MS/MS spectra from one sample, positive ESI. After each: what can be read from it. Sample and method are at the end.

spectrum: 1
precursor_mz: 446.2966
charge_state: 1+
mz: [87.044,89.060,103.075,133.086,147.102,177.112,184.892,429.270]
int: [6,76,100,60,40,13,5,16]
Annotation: Ion C19H44NO10+, likely [M+NH4]+ of C19H40O10; structure open. Class: Organooxygen compounds. It comes off at 4.5 min.
Possible structures for C19H40O10 [M+NH4]+ (probability): nonaethylene glycol monomethyl ether, COCCOCCOCCOCCOCCOCCOCCOCCOCCO, p=50%; none of these, p=50%
Annotated peaks: 429.270 = C19H41O10+; 177.112 = C8H17O4+; 147.102 = C7H15O3+; 133.086 = C6H13O3+; 103.075 = C5H11O2+; 89.060 = C4H9O2+; 87.044 = C4H7O2+

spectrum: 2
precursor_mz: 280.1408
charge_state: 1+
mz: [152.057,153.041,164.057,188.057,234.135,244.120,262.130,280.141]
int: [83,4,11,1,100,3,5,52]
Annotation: Ion C12H18N5O3+, likely [M+H]+ of C12H17N5O3; structure open. It comes off at 4.1 min.
Annotated peaks: 280.141 = precursor; 262.130 = C12H16N5O2+; 234.135 = C11H16N5O+; 164.057 = C6H6N5O+; 152.057 = C5H6N5O+

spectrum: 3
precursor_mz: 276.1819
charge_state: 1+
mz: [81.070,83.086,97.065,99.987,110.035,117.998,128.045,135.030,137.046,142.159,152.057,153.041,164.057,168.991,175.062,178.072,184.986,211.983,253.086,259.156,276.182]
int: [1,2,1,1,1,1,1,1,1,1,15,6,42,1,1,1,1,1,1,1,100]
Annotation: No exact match. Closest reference: *Nc1nc2[nH]cnc2c(=O)[nH]1 with * = one 10:1 alkyl chain ([M+H]+ 290.1975), shifted by -14.0157 (-CH2). Formula C14H21N5O, [M+H]+. Probably one CH2 fewer (demethylated form or lower homolog); the site is not known. The formula is firmer than the structure. It comes off at 7.2 min.
Annotated peaks: 276.182 = precursor; 259.156 = C14H19N4O+; 164.057 = C6H6N5O+; 152.057 = C5H6N5O+; 135.030 = C5H3N4O+; 83.086 = C6H11+

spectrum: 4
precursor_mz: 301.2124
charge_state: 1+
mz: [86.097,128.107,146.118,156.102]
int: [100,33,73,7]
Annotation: Ion C15H29N2O4+, likely [M+H]+ of C15H28N2O4; structure open. Class: Carboxylic acids and derivatives. It comes off at 7.1 min.
Annotated peaks: 156.102 = C8H14NO2+; 146.118 = C7H16NO2+; 128.107 = C7H14NO+; 86.097 = C5H12N+

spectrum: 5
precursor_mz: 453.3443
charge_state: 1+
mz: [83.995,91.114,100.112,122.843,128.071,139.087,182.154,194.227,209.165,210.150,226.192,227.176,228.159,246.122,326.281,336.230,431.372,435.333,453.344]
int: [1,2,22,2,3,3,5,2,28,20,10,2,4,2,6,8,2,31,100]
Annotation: Composition C24H45N4O4+; not identified further. Class: Lactams. It comes off at 4.7 min.
Annotated peaks: 453.344 = precursor; 435.333 = C24H43N4O3+; 326.281 = C18H36N3O2+; 228.159 = C12H22NO3+; 227.176 = C12H23N2O2+; 226.192 = C12H24N3O+; 210.150 = C12H20NO2+; 209.165 = C12H21N2O+; 182.154 = C11H20NO+; 139.087 = C7H11N2O+; 128.071 = C6H10NO2+; 100.112 = C6H14N+

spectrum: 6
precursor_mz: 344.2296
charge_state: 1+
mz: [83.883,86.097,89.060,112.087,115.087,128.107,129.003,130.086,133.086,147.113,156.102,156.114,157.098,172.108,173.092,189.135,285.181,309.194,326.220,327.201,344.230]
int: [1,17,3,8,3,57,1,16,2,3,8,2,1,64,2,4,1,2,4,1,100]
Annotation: Ion C15H30N5O4+, likely [M+H]+ of C15H29N5O4; structure open. Class: Carboxylic acids and derivatives. It comes off at 3.6 min.
Annotated peaks: 344.230 = precursor; 326.220 = C15H28N5O3+; 189.135 = C7H17N4O2+; 172.108 = C7H14N3O2+; 156.102 = C8H14NO2+; 147.113 = C6H15N2O2+; 130.086 = C6H12NO2+; 128.107 = C7H14NO+; 115.087 = C5H11N2O+; 112.087 = C5H10N3+; 86.097 = C5H12N+

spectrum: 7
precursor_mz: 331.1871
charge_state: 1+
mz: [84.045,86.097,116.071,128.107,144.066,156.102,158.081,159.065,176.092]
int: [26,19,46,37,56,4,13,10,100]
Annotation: Ion C15H27N2O6+, likely [M+H]+ of C15H26N2O6; structure open. Class: Carboxylic acids and derivatives. It comes off at 5.4 min.
Possible structures for C15H26N2O6 [M+H]+ (probability): COC(=O)CCC(NC(=O)C(CC(C)C)NC(C)=O)C(=O)OC, p=50%; none of these, p=50%
Annotated peaks: 176.092 = C7H14NO4+; 159.065 = C7H11O4+; 158.081 = C7H12NO3+; 144.066 = C6H10NO3+; 128.107 = C7H14NO+; 116.071 = C5H10NO2+; 86.097 = C5H12N+; 84.045 = C4H6NO+

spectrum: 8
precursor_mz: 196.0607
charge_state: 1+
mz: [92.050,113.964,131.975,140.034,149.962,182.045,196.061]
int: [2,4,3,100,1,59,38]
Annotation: Ion C9H10NO4+, likely [M+H]+ of C9H9NO4; structure open. Class: Pyridines and derivatives. It comes off at 4.6 min.
Possible structures for C9H9NO4 [M+H]+ (probability): COC(=O)c1cccc(C(=O)OC)n1, p=37%; none of these, p=63%
Annotated peaks: 196.061 = precursor; 182.045 = C8H8NO4+; 140.034 = C6H6NO3+

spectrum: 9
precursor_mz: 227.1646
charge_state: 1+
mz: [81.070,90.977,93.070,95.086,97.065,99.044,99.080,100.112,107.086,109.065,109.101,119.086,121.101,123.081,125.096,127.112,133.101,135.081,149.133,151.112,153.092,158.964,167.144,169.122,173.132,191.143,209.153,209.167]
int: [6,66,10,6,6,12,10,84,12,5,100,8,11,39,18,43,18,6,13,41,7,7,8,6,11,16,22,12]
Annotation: Ion C13H23O3+, likely [M+H]+ of C13H22O3; structure open. It comes off at 4.9 min.
Annotated peaks: 209.153 = C13H21O2+; 191.143 = C13H19O+; 173.132 = C13H17+; 169.122 = C10H17O2+; 167.144 = C11H19O+; 153.092 = C9H13O2+; 151.112 = C10H15O+; 149.133 = C11H17+; 133.101 = C10H13+; 127.112 = C8H15O+; 125.096 = C8H13O+; 121.101 = C9H13+; 119.086 = C9H11+; 109.101 = C8H13+; 109.065 = C7H9O+; 107.086 = C8H11+; 99.080 = C6H11O+; 99.044 = C5H7O2+; 97.065 = C6H9O+; 95.086 = C7H11+; 93.070 = C7H9+; 81.070 = C6H9+

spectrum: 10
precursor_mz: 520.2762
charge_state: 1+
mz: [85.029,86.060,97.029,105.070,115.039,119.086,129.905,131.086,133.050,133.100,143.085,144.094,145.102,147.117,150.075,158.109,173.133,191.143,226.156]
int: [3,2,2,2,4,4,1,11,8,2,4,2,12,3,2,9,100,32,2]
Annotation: Ion C24H42NO11+, likely [M+NH4]+ of C24H38O11; structure open. Class: Fatty Acyls. It comes off at 4.8 min.
Annotated peaks: 191.143 = C13H19O+; 173.133 = C13H17+; 145.102 = C11H13+; 143.085 = C11H11+; 133.050 = C5H9O4+; 131.086 = C10H11+

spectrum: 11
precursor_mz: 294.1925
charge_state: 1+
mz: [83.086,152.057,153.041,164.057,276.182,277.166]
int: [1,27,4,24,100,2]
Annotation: Ion formula probably C14H24N5O2+. It comes off at 7.2 min.
Annotated peaks: 276.182 = C14H22N5O+; 164.057 = C6H6N5O+; 152.057 = C5H6N5O+

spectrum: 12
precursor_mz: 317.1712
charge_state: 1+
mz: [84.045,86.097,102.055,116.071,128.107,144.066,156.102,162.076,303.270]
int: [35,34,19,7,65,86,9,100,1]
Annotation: Ion C14H25N2O6+, likely [M+H]+ of C14H24N2O6; structure open. Class: Carboxylic acids and derivatives. It comes off at 4.5 min.
Annotated peaks: 162.076 = C6H12NO4+; 156.102 = C8H14NO2+; 144.066 = C6H10NO3+; 128.107 = C7H14NO+; 116.071 = C5H10NO2+; 102.055 = C4H8NO2+; 86.097 = C5H12N+; 84.045 = C4H6NO+

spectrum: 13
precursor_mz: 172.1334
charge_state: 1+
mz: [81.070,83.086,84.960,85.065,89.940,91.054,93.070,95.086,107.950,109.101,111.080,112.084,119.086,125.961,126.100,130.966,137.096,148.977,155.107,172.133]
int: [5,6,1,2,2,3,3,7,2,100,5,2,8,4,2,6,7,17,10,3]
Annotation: Ion C9H18NO2+, likely [M+NH4]+ of C9H14O2; structure open. It comes off at 4.2 min.
Annotated peaks: 172.133 = precursor; 155.107 = C9H15O2+; 137.096 = C9H13O+; 119.086 = C9H11+; 111.080 = C7H11O+; 109.101 = C8H13+; 95.086 = C7H11+; 83.086 = C6H11+; 81.070 = C6H9+

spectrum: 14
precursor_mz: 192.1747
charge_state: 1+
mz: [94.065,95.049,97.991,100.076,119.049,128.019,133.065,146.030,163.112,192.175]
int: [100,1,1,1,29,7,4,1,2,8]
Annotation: Composition C13H22N+; not identified further. It comes off at 7.9 min.
Annotated peaks: 192.175 = precursor; 94.065 = C6H8N+

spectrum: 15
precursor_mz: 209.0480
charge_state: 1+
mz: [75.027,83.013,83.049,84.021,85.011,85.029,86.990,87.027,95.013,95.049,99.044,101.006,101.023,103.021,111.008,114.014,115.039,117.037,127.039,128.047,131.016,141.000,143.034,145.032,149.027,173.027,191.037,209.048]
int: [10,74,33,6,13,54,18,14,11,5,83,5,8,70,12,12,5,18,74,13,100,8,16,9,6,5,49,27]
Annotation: Composition C7H13O5S+; not identified further. It comes off at 0.9 min.
Annotated peaks: 209.048 = precursor; 191.037 = C7H11O4S+; 173.027 = C7H9O3S+; 149.027 = C5H9O3S+; 145.032 = C6H9O2S+; 143.034 = C6H7O4+; 141.000 = C6H5O2S+; 131.016 = C5H7O2S+; 127.039 = C6H7O3+; 117.037 = C5H9OS+; 115.039 = C5H7O3+; 111.008 = C5H3O3+; 103.021 = C4H7OS+; 101.023 = C4H5O3+; 101.006 = C4H5OS+; 99.044 = C5H7O2+; 95.049 = C6H7O+; 95.013 = C5H3O2+; 87.027 = C4H7S+; 86.990 = C3H3OS+; 85.029 = C4H5O2+; 85.011 = C4H5S+; 83.049 = C5H7O+; 83.013 = C4H3O2+; 75.027 = C3H7S+

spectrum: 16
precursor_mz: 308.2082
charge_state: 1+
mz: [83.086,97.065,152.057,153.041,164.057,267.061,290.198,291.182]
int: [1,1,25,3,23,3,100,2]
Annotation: Ion C15H26N5O2+, likely [M+H]+ of C15H25N5O2; structure open. Class: Imidazopyrimidines. It comes off at 7.9 min.
Possible structures for C15H25N5O2 [M+H]+ (probability): O=c1[nH]c(NCCCCCCCCCCO)nc2nc[nH]c12 (in silico), p=9%; CCCCCCCC(O)CCNc1nc2[nH]cnc2c(=O)[nH]1 (in silico), p=3%; CCCCCCCCC(O)CNc1nc2[nH]cnc2c(=O)[nH]1 (in silico), p=3%; none of these, p=85%
Annotated peaks: 290.198 = C15H24N5O+; 164.057 = C6H6N5O+; 152.057 = C5H6N5O+

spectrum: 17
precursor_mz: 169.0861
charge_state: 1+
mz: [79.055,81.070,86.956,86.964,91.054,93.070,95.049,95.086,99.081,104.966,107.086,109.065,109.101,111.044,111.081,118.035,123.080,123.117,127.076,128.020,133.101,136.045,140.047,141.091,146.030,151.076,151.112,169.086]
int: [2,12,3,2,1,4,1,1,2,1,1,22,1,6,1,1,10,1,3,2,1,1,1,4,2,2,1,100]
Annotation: Ion C9H13O3+, likely [M+H]+ of C9H12O3; structure open. It comes off at 6.6 min.
Possible structures for C9H12O3 [M+H]+ (probability): 3-methyl-2-(3-oxobutyl)-2H-furan-5-one, CC(=O)CCC1OC(=O)C=C1C, p=21%; 3,5-dimethyl-5-(2-oxopropyl)furan-2-one, CC(=O)CC1(C)C=C(C)C(=O)O1, p=14%; CC(=O)CCC1=C(C)COC1=O (in silico), p=5%; none of these, p=60%
Annotated peaks: 169.086 = precursor; 151.076 = C9H11O2+; 141.091 = C8H13O2+; 127.076 = C7H11O2+; 111.044 = C6H7O2+; 109.065 = C7H9O+; 99.081 = C6H11O+; 95.086 = C7H11+; 93.070 = C7H9+; 91.054 = C7H7+; 81.070 = C6H9+; 79.055 = C6H7+

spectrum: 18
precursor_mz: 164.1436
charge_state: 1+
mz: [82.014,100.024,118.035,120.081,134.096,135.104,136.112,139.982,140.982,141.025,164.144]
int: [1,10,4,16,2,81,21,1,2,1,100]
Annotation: Ion C11H18N+, likely [M+H]+ of C11H17N; structure open. Class: Benzene and substituted derivatives. It comes off at 3.9 min.
Possible structures for C11H17N [M+H]+ (probability): N,N-diethyl-3-methylaniline, CCN(CC)c1cccc(C)c1, p=48%; N,N-diethyl-4-methylaniline, CCN(CC)c1ccc(C)cc1, p=4%; none of these, p=48%
Annotated peaks: 164.144 = precursor; 136.112 = C9H14N+; 135.104 = C9H13N+•; 120.081 = C8H10N+

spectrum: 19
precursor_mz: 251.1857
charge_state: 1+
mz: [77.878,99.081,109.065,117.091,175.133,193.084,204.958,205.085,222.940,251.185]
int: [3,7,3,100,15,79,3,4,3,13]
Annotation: Ion C12H27O5+, likely [M+H]+ of C12H26O5; structure open. Class: Organooxygen compounds. It comes off at 4.6 min.
Possible structures for C12H26O5 [M+H]+ (probability): Tetrapropylene glycol, CC(O)COC(C)COC(C)COC(C)CO, p=45%; CC(O)COC(C)COCC(C)OCC(C)O, p=8%; CC(O)COCC(C)OC(C)COCC(C)O, p=7%; 1-[2-[2-(2-hydroxypropoxy)propoxy]propoxy]propan-2-ol, CC(O)COCC(C)OCC(C)OCC(C)O, p=5%; CC(CO)OC(C)COCC(C)OC(C)CO (in silico), p=3%; none of these, p=32%
Annotated peaks: 251.185 = precursor; 175.133 = C9H19O3+; 117.091 = C6H13O2+; 99.081 = C6H11O+

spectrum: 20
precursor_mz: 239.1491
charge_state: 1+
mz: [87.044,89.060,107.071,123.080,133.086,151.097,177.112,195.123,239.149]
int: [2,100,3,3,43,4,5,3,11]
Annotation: Composition C10H23O6+; not identified further. Class: Organooxygen compounds. May be an in-source fragment. It comes off at 2.4 min.
Annotated peaks: 239.149 = precursor; 177.112 = C8H17O4+; 133.086 = C6H13O3+; 89.060 = C4H9O2+

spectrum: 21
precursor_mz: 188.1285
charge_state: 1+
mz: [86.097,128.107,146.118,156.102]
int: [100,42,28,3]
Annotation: Ion C9H18NO3+, likely [M+H]+ of C9H17NO3; structure open. Class: Carboxylic acids and derivatives. It comes off at 5.2 min.
Annotated peaks: 146.118 = C7H16NO2+; 128.107 = C7H14NO+; 86.097 = C5H12N+

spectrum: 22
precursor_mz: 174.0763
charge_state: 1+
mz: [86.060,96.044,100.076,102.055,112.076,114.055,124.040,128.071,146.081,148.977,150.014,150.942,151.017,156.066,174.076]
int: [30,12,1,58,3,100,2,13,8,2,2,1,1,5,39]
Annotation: Composition C7H12NO4+; not identified further. Class: Carboxylic acids and derivatives. It comes off at 1.4 min.
Annotated peaks: 174.076 = precursor; 156.066 = C7H10NO3+; 146.081 = C6H12NO3+; 128.071 = C6H10NO2+; 114.055 = C5H8NO2+; 102.055 = C4H8NO2+; 96.044 = C5H6NO+; 86.060 = C4H8NO+

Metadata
Source given for the study: Coral
Acquired on: Q Exactive
Dataset: Coral Organelles
Repository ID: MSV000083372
